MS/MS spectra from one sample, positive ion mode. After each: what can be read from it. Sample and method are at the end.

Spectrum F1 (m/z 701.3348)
[56.0497, 46] <C3H6N+>; [70.0399, 103]; [118.0651, 52]; [119.0727, 70]; [120.0443, 24]; [120.0806, 60] <C8H10N+>; [121.0520, 33]; [122.0601, 28]; [127.0351, 446]; [134.0599, 27] <C8H8NO+>;
[136.0752, 37] <C8H10NO+>; [141.0145, 39]; [146.0601, 46]; [148.0753, 151] <C9H10NO+>; [153.0503, 27] <C9H7F2+>; [160.0871, 24]; [161.0712, 24]; [164.0430, 36]; [172.0755, 37]; [174.0906, 77];
[179.0662, 31] <C11H9F2+>; [181.0824, 25]; [186.0909, 38]; [199.0990, 36]; [203.0921, 107] <C10H11N4O+>; [209.0771, 32]; [215.0922, 33] <C11H11N4O+>; [271.1556, 27]; [278.1082, 51]; [283.1542, 28] <C16H19N4O+>;
[344.1436, 83]; [370.1601, 52]; [546.2289, 23]; [614.2916, 31]; [683.3275, 54]; [701.3346, 999] <C37H43F2N8O4+ (precursor)>
Putatively Posaconazole (C37H42F2N8O4, [M+H]+): CCC(C(C)O)n1ncn(-c2ccc(N3CCN(c4ccc(OCC5COC(Cn6cncn6)(c6ccc(F)cc6F)C5)cc4)CC3)cc2)c1=O. Belongs to Diazinanes. Elutes at 382 s.

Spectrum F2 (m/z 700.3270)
[59.0662, 34]; [70.0399, 63]; [74.1029, 41]; [96.0022, 39]; [127.0351, 999]; [134.0604, 38]; [148.0758, 65]; [160.0746, 48]; [181.0825, 100]; [189.0793, 47];
[209.0769, 96]; [278.1092, 270]; [302.1736, 110]; [376.7599, 47]; [425.1765, 82]; [426.1845, 44]; [685.3054, 598] <C36H39F2N8O4+ (loss of CH3)>
Formula C37H42F2N8O4, ion [M]+. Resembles Posaconazole (CCC(C(C)O)n1ncn(-c2ccc(N3CCN(c4ccc(OCC5COC(Cn6cncn6)(c6ccc(F)cc6F)C5)cc4)CC3)cc2)c1=O) but not peak for peak; possibly an isomer. Class: Organoheterocyclic compounds / Diazinanes. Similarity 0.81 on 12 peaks. Elutes at 382 s.

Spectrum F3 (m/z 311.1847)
[57.0700, 371] <C4H9+>; [65.0088, 33]; [65.0885, 31]; [83.0490, 82] <C5H7O+>; [107.0491, 37]; [109.0285, 37]; [111.0437, 197] <C6H7O2+>; [125.0592, 57] <C7H9O2+>; [153.0545, 190] <C8H9O3+>; [169.1586, 31];
[181.0500, 46] <C9H9O4+>; [181.1219, 58] <C11H17O2+>; [191.1060, 114] <C12H15O2+>; [207.0747, 37]; [209.1167, 999] <C12H17O3+>; [237.1113, 880] <C13H17O4+ (loss of C4H10O)>; [255.1218, 335] <C13H19O5+ (loss of C4H8)>; [269.7370, 41]; [293.1749, 106] <C17H25O4+ (loss of H2O)>; [311.1843, 168] <C17H27O5+ (precursor)>
The ion is C17H27O5+. Elutes at 383 s.

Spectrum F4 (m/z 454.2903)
[72.0443, 448] <C3H6NO+>; [107.0488, 122] <C7H7O+>; [141.1086, 49]; [159.0761, 999] <C6H11N2O3+>; [163.1117, 85] <C11H15O+>; [219.1733, 77] <C15H23O+>; [307.1291, 79]; [313.2695, 57]; [325.1388, 384] <C15H21N2O6+>
Likely formula C23H36N2O6 ([M+NH4]+, ion C23H40N3O6+). Likely class: Carboxylic acids and derivatives. Elutes at 403 s.
Ranked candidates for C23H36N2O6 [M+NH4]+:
- CC(C)(C)c1cc(CCC(=O)OCCNC(=O)C(=O)NCCO)cc(C(C)(C)C)c1O (in silico): 0.23
- something else: 0.77

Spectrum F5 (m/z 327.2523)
[55.0544, 113] <C4H7+>; [57.0336, 109] <C3H5O+>; [57.0700, 127] <C4H9+>; [67.0541, 355] <C5H7+>; [69.0699, 226] <C5H9+>; [71.0854, 121] <C5H11+>; [79.0539, 52] <C6H7+>; [81.0697, 612] <C6H9+>; [83.0852, 168] <C6H11+>; [95.0853, 535] <C7H11+>;
[97.1011, 86] <C7H13+>; [98.9840, 87]; [109.1009, 236] <C8H13+>; [119.0857, 58] <C9H11+>; [121.1003, 43] <C9H13+>; [123.1166, 120] <C9H15+>; [125.1321, 57] <C9H17+>; [133.1010, 57] <C10H13+>; [137.1322, 104] <C10H17+>; [207.2109, 126] <C15H27+>;
[217.1947, 105] <C16H25+>; [220.8849, 54]; [229.1788, 74] <C13H25O3+ (loss of C6H10O)>; [235.2045, 98] <C16H27O+ (loss of C3H8O3)>; [327.2522, 999] <C19H35O4+ (precursor)>
The ion is C19H35O4+. Elutes at 442 s.

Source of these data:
Species: Homo sapiens
Acquired on: Q Exactive
Treatment: before Trikafta
Clinical group: cystic fibrosis
Data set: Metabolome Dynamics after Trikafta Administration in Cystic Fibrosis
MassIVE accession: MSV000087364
